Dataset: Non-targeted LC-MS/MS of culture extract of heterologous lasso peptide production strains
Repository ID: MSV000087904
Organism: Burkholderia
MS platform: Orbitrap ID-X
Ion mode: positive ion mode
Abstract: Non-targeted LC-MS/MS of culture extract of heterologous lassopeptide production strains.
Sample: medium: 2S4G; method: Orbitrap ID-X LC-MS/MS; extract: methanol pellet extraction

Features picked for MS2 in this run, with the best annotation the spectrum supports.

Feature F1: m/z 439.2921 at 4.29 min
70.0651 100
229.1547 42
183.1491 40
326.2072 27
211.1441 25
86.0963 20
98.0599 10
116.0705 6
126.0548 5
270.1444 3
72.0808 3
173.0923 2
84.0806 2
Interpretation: Ion C22H39N4O5+, likely [M+H]+ of C22H38N4O5; structure open. Likely class: Polypeptides.
Candidates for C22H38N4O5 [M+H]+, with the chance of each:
  CC(C)CC(N)C(=O)N1CCCC1C(=O)N1CCCC1C(=O)NC(CC(C)C)C(=O)O 0.04
  CCC(C)C(NC(=O)C1CCCN1C(=O)C1CCCN1C(=O)C(N)CC(C)C)C(=O)O (in silico) 0.04
  CCC(C)C(N)C(=O)N1CCCC1C(=O)N1CCCC1C(=O)NC(C(=O)O)C(C)CC (in silico) 0.03
  CCC(C)C(N)C(=O)N1CCCC1C(=O)N1CCCC1C(=O)NC(CC(C)C)C(=O)O (in silico) 0.03
  not listed 0.86
Peak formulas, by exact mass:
  70.0651 C4H8N+
  86.0963 C5H12N+
  98.0599 C5H8NO+
  116.0705 C5H10NO2+
  126.0548 C6H8NO2+
  183.1491 C10H19N2O+
  211.1441 C11H19N2O2+
  229.1547 C11H21N2O3+
  326.2072 C16H28N3O4+ (C6H11NO lost)

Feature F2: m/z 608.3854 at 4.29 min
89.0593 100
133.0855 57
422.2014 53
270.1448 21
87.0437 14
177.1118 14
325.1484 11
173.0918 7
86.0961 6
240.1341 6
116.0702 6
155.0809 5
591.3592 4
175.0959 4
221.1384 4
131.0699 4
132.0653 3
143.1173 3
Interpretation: Best structure, with high confidence: HO-PEG13-OH, OCCOCCOCCOCCOCCOCCOCCOCCOCCOCCOCCOCCOCCO (C26H54O14, [M+NH4]+).
Candidates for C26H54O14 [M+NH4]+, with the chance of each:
  HO-PEG13-OH, OCCOCCOCCOCCOCCOCCOCCOCCOCCOCCOCCOCCOCCO 0.90
  not listed 0.10
Peak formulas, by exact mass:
  87.0437 C4H7O2+
  89.0593 C4H9O2+ (*CCOCCO)
  133.0855 C6H13O3+ (*CCOCCOCCO)
  177.1118 C8H17O4+ (*CCOCCOCCOCCO)
  325.1484 C13H25O9+
  591.3592 C26H55O14+ (NH3 lost)

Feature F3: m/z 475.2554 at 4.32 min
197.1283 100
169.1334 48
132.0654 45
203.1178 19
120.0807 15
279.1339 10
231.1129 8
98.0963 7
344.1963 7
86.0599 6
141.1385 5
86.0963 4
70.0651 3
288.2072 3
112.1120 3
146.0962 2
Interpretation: Ion C24H35N4O6+, likely [M+H]+ of C24H34N4O6; structure open.
Peak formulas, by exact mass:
  86.0599 C4H8NO+
  98.0963 C6H12N+
  120.0807 C8H10N+
  132.0654 C5H10NO3+
  141.1385 C8H17N2+
  169.1334 C9H17N2O+
  197.1283 C10H17N2O2+
  203.1178 C12H15N2O+
  231.1129 C13H15N2O2+
  279.1339 C14H19N2O4+ (C10H16N2O2 lost)
  344.1963 C19H26N3O3+ (C5H9NO3 lost)

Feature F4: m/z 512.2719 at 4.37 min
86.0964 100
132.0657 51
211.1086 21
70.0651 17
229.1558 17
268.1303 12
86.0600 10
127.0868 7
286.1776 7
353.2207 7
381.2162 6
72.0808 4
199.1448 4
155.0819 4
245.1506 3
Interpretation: Ion C23H38N5O8+, likely [M+H]+ of C23H37N5O8; structure open.
Peak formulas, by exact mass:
  70.0651 C4H8N+
  72.0808 C4H10N+
  86.0600 C4H8NO+
  86.0964 C5H12N+
  127.0868 C6H11N2O+
  132.0657 C5H10NO3+
  211.1086 C10H15N2O3+

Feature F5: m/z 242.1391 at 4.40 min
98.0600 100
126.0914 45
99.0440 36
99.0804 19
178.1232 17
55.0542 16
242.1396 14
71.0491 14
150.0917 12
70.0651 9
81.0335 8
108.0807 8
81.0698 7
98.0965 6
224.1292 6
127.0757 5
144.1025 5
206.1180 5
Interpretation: The ion is C12H20NO4+.
Peak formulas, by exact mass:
  55.0542 C4H7+ (C8H13NO4 lost)
  70.0651 C4H8N+ (C8H12O4 lost)
  71.0491 C4H7O+ (C8H13NO3 lost)
  81.0335 C5H5O+ (C7H15NO3 lost)
  81.0698 C6H9+ (C6H11NO4 lost)
  98.0600 C5H8NO+ (C7H12O3 lost)
  98.0965 C6H12N+ (C6H8O4 lost)
  99.0440 C5H7O2+ (C7H13NO2 lost)
  99.0804 C6H11O+ (C6H9NO3 lost)
  108.0807 C7H10N+ (C5H10O4 lost)
  126.0914 C7H12NO+ (C5H8O3 lost)
  127.0757 C7H11O2+ (C5H9NO2 lost)
  144.1025 C7H14NO2+ (C5H6O2 lost)
  150.0917 C9H12NO+ (C3H8O3 lost)
  178.1232 C11H16NO+ (CH2O2 + H2O lost)
  206.1180 C12H16NO2+ (2 H2O lost)
  242.1396 C12H20NO4+ (precursor)

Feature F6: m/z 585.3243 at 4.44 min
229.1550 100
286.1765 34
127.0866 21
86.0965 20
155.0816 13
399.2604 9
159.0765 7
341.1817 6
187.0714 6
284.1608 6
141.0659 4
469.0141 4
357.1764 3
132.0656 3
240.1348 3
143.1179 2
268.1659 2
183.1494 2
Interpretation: Ion C26H45N6O9+, likely [M+H]+ of C26H44N6O9; structure open.
Peak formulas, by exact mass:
  86.0965 C5H12N+
  127.0866 C6H11N2O+
  141.0659 C6H9N2O2+
  155.0816 C7H11N2O2+
  159.0765 C6H11N2O3+
  187.0714 C7H11N2O4+
  229.1550 C11H21N2O3+
  284.1608 C13H22N3O4+
  286.1765 C13H24N3O4+

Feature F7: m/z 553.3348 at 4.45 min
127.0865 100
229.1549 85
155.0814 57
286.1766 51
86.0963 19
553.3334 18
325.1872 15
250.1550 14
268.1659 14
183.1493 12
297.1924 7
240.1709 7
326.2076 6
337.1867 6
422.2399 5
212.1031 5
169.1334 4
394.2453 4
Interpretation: Ion C26H45N6O7+, likely [M+H]+ of C26H44N6O7; structure open.
Peak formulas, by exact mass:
  86.0963 C5H12N+
  127.0865 C6H11N2O+
  155.0814 C7H11N2O2+
  183.1493 C10H19N2O+
  212.1031 C9H14N3O3+
  229.1549 C11H21N2O3+
  240.1709 C12H22N3O2+
  250.1550 C13H20N3O2+
  268.1659 C13H22N3O3+
  286.1766 C13H24N3O4+
  297.1924 C14H25N4O3+
  325.1872 C15H25N4O4+
  326.2076 C16H28N3O4+
  337.1867 C16H25N4O4+
  422.2399 C20H32N5O5+ (C6H13NO2 lost)
  553.3334 C26H45N6O7+ (precursor)

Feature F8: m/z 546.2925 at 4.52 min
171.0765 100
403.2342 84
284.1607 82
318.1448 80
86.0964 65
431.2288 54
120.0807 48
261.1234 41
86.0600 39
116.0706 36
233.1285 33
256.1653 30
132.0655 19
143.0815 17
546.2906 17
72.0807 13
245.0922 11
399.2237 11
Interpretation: Ion C27H40N5O7+, likely [M+H]+ of C27H39N5O7; structure open.
Peak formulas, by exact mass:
  72.0807 C4H10N+
  86.0600 C4H8NO+
  86.0964 C5H12N+
  116.0706 C5H10NO2+
  120.0807 C8H10N+
  132.0655 C5H10NO3+
  143.0815 C6H11N2O2+
  171.0765 C7H11N2O3+
  233.1285 C13H17N2O2+
  245.0922 C13H13N2O3+
  256.1653 C12H22N3O3+
  261.1234 C14H17N2O3+
  284.1607 C13H22N3O4+
  318.1448 C16H20N3O4+
  399.2237 C18H31N4O6+ (C9H9NO lost)
  403.2342 C21H31N4O4+ (C6H9NO3 lost)
  431.2288 C22H31N4O5+ (C5H9NO2 lost)
  546.2906 C27H40N5O7+ (precursor)
